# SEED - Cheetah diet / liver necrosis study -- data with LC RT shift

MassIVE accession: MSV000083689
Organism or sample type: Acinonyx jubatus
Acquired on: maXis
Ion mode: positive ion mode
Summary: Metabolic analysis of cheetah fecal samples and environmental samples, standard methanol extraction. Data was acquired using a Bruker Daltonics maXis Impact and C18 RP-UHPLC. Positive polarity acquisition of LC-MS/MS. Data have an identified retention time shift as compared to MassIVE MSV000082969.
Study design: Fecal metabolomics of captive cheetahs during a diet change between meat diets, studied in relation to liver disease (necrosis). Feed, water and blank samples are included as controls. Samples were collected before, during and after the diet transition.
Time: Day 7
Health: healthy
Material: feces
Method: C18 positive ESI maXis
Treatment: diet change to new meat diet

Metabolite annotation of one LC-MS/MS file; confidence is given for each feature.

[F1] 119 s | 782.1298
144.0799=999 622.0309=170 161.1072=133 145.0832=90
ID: No annotation.

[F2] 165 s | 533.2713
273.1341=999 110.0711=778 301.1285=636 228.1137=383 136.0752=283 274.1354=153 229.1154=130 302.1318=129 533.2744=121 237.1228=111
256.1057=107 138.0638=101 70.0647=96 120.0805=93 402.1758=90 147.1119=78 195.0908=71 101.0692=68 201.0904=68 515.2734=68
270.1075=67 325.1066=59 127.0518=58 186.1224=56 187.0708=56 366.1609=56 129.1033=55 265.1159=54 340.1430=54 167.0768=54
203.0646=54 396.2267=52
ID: C25H37N6O7+; most likely C25H36N6O7 as [M+H]+. No structure assigned. Estimated probability 0.97.
Candidates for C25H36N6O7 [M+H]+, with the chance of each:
CC(C)CC(NC(=O)C(NC(=O)C(Cc1ccc(O)cc1)NC(=O)C(N)Cc1cnc[nH]1)C(C)O)C(=O)O (in silico) 7%
CCC(C)C(NC(=O)C(NC(=O)C(Cc1ccc(O)cc1)NC(=O)C(N)Cc1cnc[nH]1)C(C)O)C(=O)O (in silico) 6%
something else 87%
Peak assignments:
533.2744 C25H37N6O7+ (precursor)
402.1758 C19H24N5O5+
396.2267 C23H30N3O3+
340.1430 C22H18N3O+
325.1066 C19H17O5+
273.1341 C14H17N4O2+
270.1075 C11H16N3O5+
237.1228 C12H17N2O3+
228.1137 C15H16O2+•
203.0646 C7H11N2O5+
201.0904 C13H13O2+
195.0908 C13H11N2+
186.1224 C8H16N3O2+
147.1119 C6H15N2O2+
136.0752 C8H10NO+
120.0805 C8H10N+
110.0711 C5H8N3+
70.0647 C4H8N+

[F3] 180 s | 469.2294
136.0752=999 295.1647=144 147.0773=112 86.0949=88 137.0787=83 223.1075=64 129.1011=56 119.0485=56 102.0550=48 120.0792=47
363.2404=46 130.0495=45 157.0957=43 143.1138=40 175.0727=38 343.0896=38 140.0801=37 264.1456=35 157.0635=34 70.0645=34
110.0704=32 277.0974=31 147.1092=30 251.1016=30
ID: C21H33N4O8+; most likely C21H32N4O8 as [M+H]+. No structure assigned. Estimated probability 0.93.
Peak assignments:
295.1647 C15H23N2O4+
223.1075 C11H15N2O3+
157.0957 C7H13N2O2+
136.0752 C8H10NO+
130.0495 C5H8NO3+
129.1011 C6H13N2O+
119.0485 C8H7O+
102.0550 C4H8NO2+

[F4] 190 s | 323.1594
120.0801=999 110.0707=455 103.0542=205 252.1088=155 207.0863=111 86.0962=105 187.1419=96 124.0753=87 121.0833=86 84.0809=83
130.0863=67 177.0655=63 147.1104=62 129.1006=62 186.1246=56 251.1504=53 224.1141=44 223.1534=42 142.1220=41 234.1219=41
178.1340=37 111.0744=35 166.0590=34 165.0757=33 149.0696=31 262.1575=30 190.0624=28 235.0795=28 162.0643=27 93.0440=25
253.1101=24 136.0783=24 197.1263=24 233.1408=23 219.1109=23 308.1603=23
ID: Composition C16H23N2O5+; not identified further. Estimated probability 0.94.
Peak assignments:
252.1088 C12H16N2O4+•
177.0655 C9H9N2O2+
142.1220 C8H16NO+
130.0863 C6H12NO2+
124.0753 C7H10NO+
120.0801 C8H10N+
103.0542 C8H7+
86.0962 C5H12N+
84.0809 C5H10N+

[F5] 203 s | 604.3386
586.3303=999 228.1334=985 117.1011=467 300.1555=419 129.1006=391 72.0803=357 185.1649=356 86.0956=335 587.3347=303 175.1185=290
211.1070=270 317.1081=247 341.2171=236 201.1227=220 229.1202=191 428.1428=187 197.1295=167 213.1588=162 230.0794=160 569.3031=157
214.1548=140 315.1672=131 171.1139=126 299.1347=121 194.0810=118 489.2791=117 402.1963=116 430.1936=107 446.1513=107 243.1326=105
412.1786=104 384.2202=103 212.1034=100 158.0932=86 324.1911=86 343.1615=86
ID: Best formula C33H42FN7O3 as [M+H]+; not identified further.
Peak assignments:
586.3303 C33H41FN7O2+ (loss of H2O)
569.3031 C33H38FN6O2+ (loss of H2O + NH3)
402.1963 C25H25FN3O+
341.2171 C14H27N7O3+•
317.1081 C20H14FN2O+
299.1347 C15H17N5O2+•
243.1326 C9H17N5O3+•
228.1334 C10H18N3O3+
214.1548 C10H20N3O2+
213.1588 C11H21N2O2+
212.1034 C7H11FN7+
211.1070 C10H15N2O3+
201.1227 C9H17N2O3+
197.1295 C7H18FN2O3+
194.0810 C10H12NO3+
185.1649 C10H21N2O+
175.1185 C6H15N4O2+
117.1011 C5H13N2O+
86.0956 C5H12N+
72.0803 C4H10N+

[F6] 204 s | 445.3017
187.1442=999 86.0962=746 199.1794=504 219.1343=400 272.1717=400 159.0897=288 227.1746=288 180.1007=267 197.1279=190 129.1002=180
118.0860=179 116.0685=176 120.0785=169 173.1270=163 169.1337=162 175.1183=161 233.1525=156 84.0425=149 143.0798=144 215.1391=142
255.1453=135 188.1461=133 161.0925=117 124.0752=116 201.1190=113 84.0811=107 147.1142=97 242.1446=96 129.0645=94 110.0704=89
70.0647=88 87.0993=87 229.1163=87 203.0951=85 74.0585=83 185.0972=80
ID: C21H41N4O6+; most likely C21H40N4O6 as [M+H]+. No structure assigned. Estimated probability 0.96.
Peak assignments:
233.1525 C15H21O2+
229.1163 C10H17N2O4+
227.1746 C12H23N2O2+
219.1343 C9H19N2O4+
215.1391 C10H19N2O3+
199.1794 C11H23N2O+
197.1279 C10H17N2O2+
187.1442 C9H19N2O2+
180.1007 C10H14NO2+
175.1183 C6H15N4O2+
173.1270 C8H17N2O2+
169.1337 C9H17N2O+
129.0645 C5H9N2O2+
124.0752 C7H10NO+
118.0860 C5H12NO2+
110.0704 C5H8N3+
86.0962 C5H12N+
84.0811 C5H10N+
70.0647 C4H8N+

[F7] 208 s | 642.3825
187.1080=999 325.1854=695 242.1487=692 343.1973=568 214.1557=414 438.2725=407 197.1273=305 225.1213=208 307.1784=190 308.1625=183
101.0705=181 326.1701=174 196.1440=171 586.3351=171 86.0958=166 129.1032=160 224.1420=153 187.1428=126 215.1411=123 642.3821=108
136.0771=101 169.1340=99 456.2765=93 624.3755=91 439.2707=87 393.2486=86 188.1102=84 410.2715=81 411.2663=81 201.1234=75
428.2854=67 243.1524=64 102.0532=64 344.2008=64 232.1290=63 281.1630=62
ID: C29H52N7O9+; most likely C29H51N7O9 as [M+H]+. No structure assigned. Estimated probability 0.94.
Peak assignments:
642.3821 C29H52N7O9+ (precursor)
456.2765 C16H38N7O8+
438.2725 C26H36N3O3+
343.1973 C15H27N4O5+
308.1625 C20H22NO2+
307.1784 C20H23N2O+
281.1630 C18H21N2O+
242.1487 C11H20N3O3+
224.1420 C16H18N+
215.1411 C15H19O+
201.1234 C9H17N2O3+
197.1273 C10H17N2O2+
196.1440 C10H18N3O+
187.1428 C9H19N2O2+
187.1080 C8H15N2O3+
101.0705 C4H9N2O+
86.0958 C5H12N+

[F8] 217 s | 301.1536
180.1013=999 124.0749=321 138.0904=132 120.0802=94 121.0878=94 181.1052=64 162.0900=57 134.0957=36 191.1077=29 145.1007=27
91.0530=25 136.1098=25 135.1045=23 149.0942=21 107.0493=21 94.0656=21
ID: Composition C17H21N2O3+; not identified further. Estimated probability 0.98.
Peak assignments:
180.1013 C10H14NO2+
162.0900 C10H12NO+
138.0904 C8H12NO+
124.0749 C7H10NO+
120.0802 C8H10N+

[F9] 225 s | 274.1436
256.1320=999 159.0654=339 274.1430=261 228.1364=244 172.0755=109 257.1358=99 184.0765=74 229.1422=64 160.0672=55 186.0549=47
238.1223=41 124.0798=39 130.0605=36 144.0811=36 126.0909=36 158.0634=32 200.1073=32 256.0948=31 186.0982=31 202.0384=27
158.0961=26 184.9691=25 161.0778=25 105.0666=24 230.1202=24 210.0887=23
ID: C16H20NO3+; most likely C16H19NO3 as [M+H]+. No structure assigned. Estimated probability 0.97.
Candidates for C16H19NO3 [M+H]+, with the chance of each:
O=C(O)CCCCCCc1cc(=O)c2ccccc2[nH]1 (in silico) 13%
2-hexyl-4-oxo-3H-quinoline-3-carboxylic acid, CCCCCCC1=Nc2ccccc2C(=O)C1C(=O)O 6%
something else 81%
Peak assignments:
274.1430 C16H20NO3+ (precursor)
256.1320 C16H18NO2+ (loss of H2O)
238.1223 C16H16NO+ (loss of 2 H2O)
228.1364 C15H18NO+ (loss of CH2O2)
186.0549 C11H8NO2+ (loss of C5H12O)
172.0755 C11H10NO+

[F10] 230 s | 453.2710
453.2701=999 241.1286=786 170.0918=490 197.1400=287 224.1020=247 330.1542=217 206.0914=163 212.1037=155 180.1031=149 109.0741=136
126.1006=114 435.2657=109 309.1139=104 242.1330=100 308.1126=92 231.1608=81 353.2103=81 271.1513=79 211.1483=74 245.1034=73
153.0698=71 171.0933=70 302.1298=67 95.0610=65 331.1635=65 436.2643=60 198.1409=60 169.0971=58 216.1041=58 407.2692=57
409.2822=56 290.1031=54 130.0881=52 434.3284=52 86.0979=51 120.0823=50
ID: C22H37N4O6+; most likely C22H36N4O6 as [M+H]+. No structure assigned. Estimated probability 0.93.
Candidates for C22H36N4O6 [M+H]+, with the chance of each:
Cn1cncc1CC(NC(=O)CCNC(=O)CCCCCCCCCCC(=O)O)C(=O)O (in silico) 22%
something else 78%
Peak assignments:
453.2701 C22H37N4O6+ (precursor)
353.2103 C21H27N3O2+•
308.1126 C15H18NO6+
241.1286 C10H17N4O3+
231.1608 C15H21NO+•
224.1020 C10H14N3O3+
211.1483 C16H19+
206.0914 C10H12N3O2+
170.0918 C7H12N3O2+
169.0971 C8H13N2O2+
153.0698 C12H9+

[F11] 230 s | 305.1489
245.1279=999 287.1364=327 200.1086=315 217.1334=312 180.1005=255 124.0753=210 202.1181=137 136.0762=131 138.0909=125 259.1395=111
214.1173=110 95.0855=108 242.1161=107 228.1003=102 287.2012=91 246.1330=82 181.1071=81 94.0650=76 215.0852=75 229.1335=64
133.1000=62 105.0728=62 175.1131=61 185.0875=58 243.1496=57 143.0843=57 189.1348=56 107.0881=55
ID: C16H21N2O4+; most likely C16H20N2O4 as [M+H]+. No structure assigned. Estimated probability 0.94.
Candidates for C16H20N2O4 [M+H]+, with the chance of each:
CCC1=C(C=C2NC(=O)C(CCC(=O)O)=C2C)NC(=O)C1C 20%
CCC1C(=O)NC(C=C2NC(=O)C(CCC(=O)O)=C2C)=C1C 17%
something else 63%
Peak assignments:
287.1364 C16H19N2O3+ (loss of H2O)
245.1279 C14H17N2O2+ (loss of C2H4O2)
243.1496 C15H19N2O+ (loss of CH2O3)
242.1161 C15H16NO2+ (loss of CH5NO2)
229.1335 C14H17N2O+ (loss of C2H4O3)
228.1003 C14H14NO2+ (loss of C2H7NO2)
217.1334 C13H17N2O+ (loss of C3H4O3)
180.1005 C10H14NO2+
143.0843 C11H11+
138.0909 C8H12NO+
133.1000 C10H13+
124.0753 C7H10NO+
95.0855 C7H11+
94.0650 C6H8N+

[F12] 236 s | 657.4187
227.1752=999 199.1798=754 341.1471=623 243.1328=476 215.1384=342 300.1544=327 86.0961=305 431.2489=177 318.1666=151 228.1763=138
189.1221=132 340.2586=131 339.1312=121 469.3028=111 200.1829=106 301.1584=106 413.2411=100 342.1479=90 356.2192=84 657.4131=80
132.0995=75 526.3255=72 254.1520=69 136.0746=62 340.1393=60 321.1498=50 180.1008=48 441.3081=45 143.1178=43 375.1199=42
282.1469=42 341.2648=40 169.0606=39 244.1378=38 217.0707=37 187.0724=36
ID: C31H57N6O9+; most likely C31H56N6O9 as [M+H]+. No structure assigned. Estimated probability 0.95.
Peak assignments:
657.4131 C31H57N6O9+ (precursor)
526.3255 C30H44N3O5+
431.2489 C19H35N4O7+
413.2411 C21H35NO7+•
356.2192 C22H30NO3+
341.1471 C19H21N2O4+
340.2586 C18H34N3O3+
321.1498 C10H21N6O6+
300.1544 C13H22N3O5+
282.1469 C18H20NO2+
254.1520 C17H20NO+
227.1752 C12H23N2O2+
215.1384 C10H19N2O3+
199.1798 C11H23N2O+
189.1221 C8H17N2O3+
180.1008 C10H14NO2+
143.1178 C7H15N2O+
136.0746 C8H10NO+
86.0961 C5H12N+

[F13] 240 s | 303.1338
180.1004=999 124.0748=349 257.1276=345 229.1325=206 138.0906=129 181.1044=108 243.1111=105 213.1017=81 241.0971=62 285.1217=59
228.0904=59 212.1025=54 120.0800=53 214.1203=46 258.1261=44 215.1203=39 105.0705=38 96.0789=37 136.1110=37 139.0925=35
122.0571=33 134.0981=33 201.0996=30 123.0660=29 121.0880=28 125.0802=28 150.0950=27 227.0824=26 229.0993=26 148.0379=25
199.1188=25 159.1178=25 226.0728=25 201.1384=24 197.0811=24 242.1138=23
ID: C16H19N2O4+; most likely C16H18N2O4 as [M+H]+. No structure assigned. Estimated probability 0.94.
Peak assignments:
285.1217 C16H17N2O3+ (loss of H2O)
257.1276 C15H17N2O2+ (loss of CH2O2)
243.1111 C14H15N2O2+ (loss of C2H4O2)
241.0971 C14H13N2O2+ (loss of C2H6O2)
229.1325 C14H17N2O+ (loss of C2H2O3)
213.1017 C13H13N2O+ (loss of C3H6O3)
180.1004 C10H14NO2+
138.0906 C8H12NO+
124.0748 C7H10NO+
120.0800 C8H10N+

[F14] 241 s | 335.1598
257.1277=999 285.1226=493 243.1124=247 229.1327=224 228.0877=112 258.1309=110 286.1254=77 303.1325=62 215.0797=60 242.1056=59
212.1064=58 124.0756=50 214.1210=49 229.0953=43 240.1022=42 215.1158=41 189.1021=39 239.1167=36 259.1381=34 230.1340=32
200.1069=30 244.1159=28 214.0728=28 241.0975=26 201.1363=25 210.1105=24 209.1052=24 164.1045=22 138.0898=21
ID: C17H23N2O5+; most likely C17H22N2O5 as [M+H]+. No structure assigned. Estimated probability 0.94.
Peak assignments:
303.1325 C16H19N2O4+ (loss of CH4O)
285.1226 C16H17N2O3+ (loss of CH6O2)
257.1277 C15H17N2O2+ (loss of C2H6O3)
243.1124 C14H15N2O2+ (loss of C3H8O3)
240.1022 C15H14NO2+ (loss of C2H9NO3)
229.1327 C14H17N2O+
229.0953 C13H13N2O2+
228.0877 C13H12N2O2+•
215.1158 C13H15N2O+
215.0797 C12H11N2O2+
214.1210 C14H16NO+
212.1064 C14H14NO+
124.0756 C7H10NO+

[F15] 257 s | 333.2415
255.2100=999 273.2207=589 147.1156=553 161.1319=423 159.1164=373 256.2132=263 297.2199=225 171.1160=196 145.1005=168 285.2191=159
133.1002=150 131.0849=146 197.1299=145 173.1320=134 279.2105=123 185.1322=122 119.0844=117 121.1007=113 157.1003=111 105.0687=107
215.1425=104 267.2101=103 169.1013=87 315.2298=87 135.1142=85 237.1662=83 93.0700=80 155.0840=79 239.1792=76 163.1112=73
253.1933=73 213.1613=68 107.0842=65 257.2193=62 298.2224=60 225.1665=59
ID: Composition C21H33O3+; not identified further. Likely class: Steroids and steroid derivatives. Estimated probability 1.00.
Candidates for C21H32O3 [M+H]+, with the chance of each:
17alpha-hydroxypregnenolone, CC(=O)C1(O)CCC2C3CC=C4CC(O)CCC4(C)C3CCC21C 24%
CC(=O)C12OC1CC1C3CCC4CC(O)CCC4(C)C3CCC12C 8%
Epiandrosterone acetate, CC(=O)OC1CCC2(C)C(CCC3C4CCC(=O)C4(C)CCC32)C1 7%
Dihydrotestosterone acetate, CC(=O)OC1CCC2C3CCC4CC(=O)CCC4(C)C3CCC12C 5%
CC(=O)OC1CCC2C3CCC4CC(=O)CCC4C3(C)CCC12C 5%
something else 51%
Peak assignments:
315.2298 C21H31O2+ (loss of H2O)
297.2199 C21H29O+ (loss of 2 H2O)
285.2191 C20H29O+ (loss of CH4O2)
279.2105 C21H27+ (loss of 3 H2O)
273.2207 C19H29O+ (loss of C2H4O2)
267.2101 C20H27+ (loss of CH6O3)
255.2100 C19H27+ (loss of C2H6O3)
253.1933 C19H25+ (loss of C2H8O3)
239.1792 C18H23+ (loss of C3H10O3)
215.1425 C15H19O+
185.1322 C14H17+
173.1320 C13H17+
171.1160 C13H15+
169.1013 C13H13+
163.1112 C11H15O+
161.1319 C12H17+
159.1164 C12H15+
157.1003 C12H13+
155.0840 C12H11+
147.1156 C11H15+
145.1005 C11H13+
133.1002 C10H13+
131.0849 C10H11+
121.1007 C9H13+
119.0844 C9H11+
107.0842 C8H11+
105.0687 C8H9+
93.0700 C7H9+

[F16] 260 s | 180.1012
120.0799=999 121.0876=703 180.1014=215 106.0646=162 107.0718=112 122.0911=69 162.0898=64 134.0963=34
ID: C10H14NO2+; most likely C10H13NO2 as [M+H]+. No structure assigned. Likely class: Pyridines and derivatives. Estimated probability 0.81.
Peak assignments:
180.1014 C10H14NO2+ (precursor)
162.0898 C10H12NO+ (loss of H2O)
121.0876 C8H11N+•
120.0799 C8H10N+ (loss of C2H4O2)
107.0718 C7H9N+•
106.0646 C7H8N+ (loss of C3H6O2)

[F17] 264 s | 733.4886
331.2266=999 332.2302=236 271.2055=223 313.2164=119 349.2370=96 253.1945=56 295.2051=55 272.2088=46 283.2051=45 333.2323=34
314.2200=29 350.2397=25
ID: Composition C42H69O10+; not identified further. Estimated probability 0.99.
Candidates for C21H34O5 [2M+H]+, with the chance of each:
Cortolone, CC12CCC(O)CC1CCC1C2C(=O)CC2(C)C1CCC2(O)C(O)CO 30%
something else 70%
Peak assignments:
349.2370 C21H33O4+
331.2266 C21H31O3+
313.2164 C21H29O2+
295.2051 C21H27O+
283.2051 C20H27O+
271.2055 C19H27O+
253.1945 C19H25+

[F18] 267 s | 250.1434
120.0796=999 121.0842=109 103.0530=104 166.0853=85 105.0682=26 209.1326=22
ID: Composition C14H20NO3+; not identified further. Estimated probability 1.00.
Peak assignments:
166.0853 C9H12NO2+ (loss of C5H8O)
120.0796 C8H10N+
103.0530 C8H7+
